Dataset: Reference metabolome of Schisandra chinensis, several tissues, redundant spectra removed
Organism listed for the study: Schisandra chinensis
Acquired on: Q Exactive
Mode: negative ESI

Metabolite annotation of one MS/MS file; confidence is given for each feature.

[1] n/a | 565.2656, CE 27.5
{59.014, 14} "C2H3O2-"
{71.014, 12} "C3H3O2-"
{85.030, 11} "C4H5O2-"
{109.066, 40} "C7H9O-"
{121.066, 11} "C8H9O-"
{125.061, 11} "C7H9O2-"
{139.077, 18} "C8H11O2-"
{163.077, 19} "C10H11O2-"
{177.092, 11} "C11H13O2-"
{181.087, 11} "C10H13O3-"
{199.098, 17} "C10H15O4-"
{303.160, 35} "C18H23O4-"
{365.161, 28} "C19H25O7-"
{403.177, 27} "C22H27O7-"
{485.255, 30} "C28H37O7- (CH4O4 lost)"
{503.265, 18} "C28H39O8- (CH2O3 lost)"
{521.276, 30} "C28H41O9- (CO2 lost)"
{565.268, 100} "C29H41O11- (precursor)"
What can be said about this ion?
Ion formula C29H41O11-; adduct and structure open. (p = 0.99)

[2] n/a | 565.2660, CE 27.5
{57.034, 13} "C3H5O-"
{61.988, 10}
{73.029, 15} "C3H5O2-"
{87.045, 58} "C4H7O2-"
{109.066, 31} "C7H9O-"
{121.066, 17} "C8H9O-"
{125.061, 12} "C7H9O2-"
{131.035, 14} "C5H7O4-"
{135.045, 59} "C8H7O2-"
{137.061, 23} "C8H9O2-"
{167.072, 20} "C9H11O3-"
{177.092, 10} "C11H13O2-"
{179.108, 9} "C11H15O2-"
{415.211, 10}
{445.224, 14} "C25H33O7-"
{533.242, 14}
{547.253, 22}
{565.266, 100} "C29H41O11- (precursor)"
What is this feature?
Ion formula C29H41O11-; adduct and structure open. (p = 0.99)

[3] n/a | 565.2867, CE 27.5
{59.014, 100} "C2H3O2-"
{69.039, 10}
{71.014, 39} "C3H3O2-"
{85.030, 11} "C4H5O2-"
{89.025, 61} "C3H5O3-"
{101.025, 32} "C4H5O3-"
{113.025, 14} "C5H5O3-"
{119.035, 12} "C4H7O4-"
{131.035, 52} "C5H7O4-"
{149.046, 49} "C5H9O5-"
{161.046, 7} "C6H9O5-"
{179.056, 9} "C6H11O6-"
{191.056, 31} "C7H11O6-"
{255.030, 9}
{271.025, 23}
{300.028, 47}
{373.223, 17} "C19H33O7-"
{505.264, 9}
Which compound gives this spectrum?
Ion formula C26H45O13-; adduct and structure open. (p = 1.00)

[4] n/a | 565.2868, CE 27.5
{59.014, 100} "C2H3O2-"
{71.014, 46} "C3H3O2-"
{85.030, 13} "C4H5O2-"
{89.025, 56} "C3H5O3-"
{101.025, 32} "C4H5O3-"
{113.025, 16} "C5H5O3-"
{119.035, 13} "C4H7O4-"
{131.035, 49} "C5H7O4-"
{149.046, 28} "C5H9O5-"
{161.046, 13} "C6H9O5-"
{179.056, 13} "C6H11O6-"
{191.056, 20} "C7H11O6-"
{243.030, 9} "C13H7O5-"
{255.030, 17}
{271.025, 39}
{300.028, 77}
{373.223, 36} "C19H33O7-"
{505.266, 16} "C24H41O11- (C2H4O2 lost)"
Annotation?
Ion formula C26H45O13-; adduct and structure open. (p = 1.00)

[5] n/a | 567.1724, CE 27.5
{59.014, 11} "C2H3O2-"
{61.988, 2}
{69.058, 4}
{71.014, 4} "C3H3O2-"
{89.025, 5} "C3H5O3-"
{93.035, 92} "C6H5O-"
{94.038, 1}
{101.024, 3}
{125.025, 1}
{131.035, 5} "C5H7O4-"
{149.045, 2}
{169.066, 20} "C12H9O-"
{191.056, 3}
{213.056, 100} "C13H9O3-"
{214.059, 5}
Identity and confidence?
Likely formula C25H30O12 ([M+HCOO]-, ion C26H31O14-). (p = 0.70)

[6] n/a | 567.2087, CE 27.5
{71.014, 5} "C3H3O2-"
{311.103, 9}
{319.046, 7} "C15H11O8-"
{324.064, 8}
{325.072, 25}
{326.079, 23} "C18H14O6-•"
{329.115, 18}
{340.096, 13} "C19H16O6-•"
{341.103, 36} "C19H17O6-"
{357.098, 8} "C19H17O7-"
{359.113, 8} "C19H19O7-"
{373.134, 15}
{389.218, 11}
{390.132, 14} "C20H22O8-•"
{405.157, 100} "C21H25O8-"
{406.159, 9}
{447.141, 13}
{567.207, 17} "C27H35O13- (precursor)"
Best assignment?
Likely formula C27H36O13 ([M-H]-, ion C27H35O13-). (p = 0.99)

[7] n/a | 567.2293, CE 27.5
{59.014, 27} "C2H3O2-"
{71.014, 17} "C3H3O2-"
{73.029, 5} "C3H5O2-"
{85.030, 4}
{89.025, 12} "C3H5O3-"
{101.025, 9} "C4H5O3-"
{113.024, 6} "C5H5O3-"
{119.035, 4} "C4H7O4-"
{163.113, 6} "C11H15O-"
{181.124, 26} "C11H17O2-"
{225.113, 100} "C12H17O4-"
{226.117, 7}
{267.124, 5} "C14H19O5-"
{387.166, 8} "C18H27O9-"
{405.177, 76} "C18H29O10-"
{406.179, 4}
{447.187, 3}
{567.230, 9} "C24H39O15- (precursor)"
What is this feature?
Ion formula C24H39O15-; adduct and structure open. (p = 1.00)

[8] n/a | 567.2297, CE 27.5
{59.014, 100} "C2H3O2-"
{71.014, 73} "C3H3O2-"
{73.029, 17} "C3H5O2-"
{85.030, 31} "C4H5O2-"
{86.001, 23}
{87.009, 30} "C3H3O3-"
{89.025, 32} "C3H5O3-"
{101.024, 43} "C4H5O3-"
{113.025, 26} "C5H5O3-"
{119.035, 17} "C4H7O4-"
{159.030, 8} "C6H7O5-"
{161.046, 50} "C6H9O5-"
{179.056, 8} "C6H11O6-"
{191.056, 8} "C7H11O6-"
{345.155, 52} "C16H25O8-"
{417.177, 39} "C19H29O10-"
{507.208, 68} "C22H35O13- (C2H4O2 lost)"
{551.199, 8} "C23H35O15- (CH4 lost)"
Which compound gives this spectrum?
Ion formula C24H39O15-; adduct and structure open. (p = 0.99)

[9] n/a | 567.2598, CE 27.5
{59.014, 100} "C2H3O2-"
{61.988, 13}
{69.035, 18} "C4H5O-"
{83.050, 85} "C5H7O-"
{97.030, 25} "C5H5O2-"
{109.066, 12} "C7H9O-"
{113.025, 18} "C5H5O3-"
{127.040, 55} "C6H7O3-"
{137.061, 17} "C8H9O2-"
{153.056, 27} "C8H9O3-"
{369.170, 12}
{405.182, 13}
{445.238, 12} "C29H33O4-"
{463.252, 12}
{489.229, 14} "C30H33O6- (C2H6O3 lost)"
{507.238, 35} "C30H35O7- (C2H4O2 lost)"
{525.249, 67} "C30H37O8- (C2H2O lost)"
{567.261, 62} "C32H39O9- (precursor)"
What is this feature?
Ion formula C32H39O9-; adduct and structure open. (p = 0.99)

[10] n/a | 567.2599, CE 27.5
{59.014, 9} "C2H3O2-"
{61.988, 14}
{69.086, 32}
{71.014, 6} "C3H3O2-"
{125.025, 13} "C6H5O3-"
{137.025, 5} "C7H5O3-"
{138.032, 6}
{151.041, 4}
{152.012, 39} "C7H4O4-•"
{153.020, 7} "C7H5O4-"
{165.056, 11} "C9H9O3-"
{167.035, 52} "C8H7O4-"
{179.072, 9} "C10H11O3-"
{181.051, 6} "C9H9O4-"
{390.169, 20} "C21H26O7-•"
{405.192, 100} "C22H29O7-"
{406.194, 11}
{567.252, 27}
What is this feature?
Tentative composition C32H39O9-. (p = 0.60)

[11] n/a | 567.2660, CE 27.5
{59.014, 78} "C2H3O2-"
{71.014, 92} "C3H3O2-"
{73.029, 22} "C3H5O2-"
{85.030, 30} "C4H5O2-"
{87.009, 18} "C3H3O3-"
{89.025, 86} "C3H5O3-"
{101.024, 66} "C4H5O3-"
{113.025, 50} "C5H5O3-"
{119.035, 34} "C4H7O4-"
{131.035, 32} "C5H7O4-"
{149.097, 26} "C10H13O-"
{161.046, 47} "C6H9O5-"
{167.108, 40} "C10H15O2-"
{179.056, 100} "C6H11O6-"
{221.067, 98} "C8H13O7-"
{263.077, 47} "C10H15O8-"
{405.213, 17} "C19H33O9-"
{567.266, 50} "C25H43O14- (precursor)"
Identity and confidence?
Likely formula C25H44O14 ([M-H]-, ion C25H43O14-). (p = 0.94)

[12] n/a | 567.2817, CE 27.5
{57.035, 19} "C3H5O-"
{59.014, 6} "C2H3O2-"
{69.035, 21} "C4H5O-"
{72.993, 5} "C2HO3-"
{83.050, 10} "C5H7O-"
{85.030, 6} "C4H5O2-"
{97.030, 94} "C5H5O2-"
{109.029, 6} "C6H5O2-"
{111.045, 42} "C6H7O2-"
{137.061, 10} "C8H9O2-"
{169.087, 9} "C9H13O3-"
{281.139, 24} "C15H21O5-"
{423.239, 47} "C23H35O7-"
{433.222, 8}
{451.234, 43} "C24H35O8-"
{521.275, 18} "C28H41O9- (CH2O2 lost)"
{549.272, 17} "C29H41O10- (H2O lost)"
{567.282, 100} "C29H43O11- (precursor)"
Identity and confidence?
Ion formula C29H43O11-; adduct and structure open. (p = 0.98)
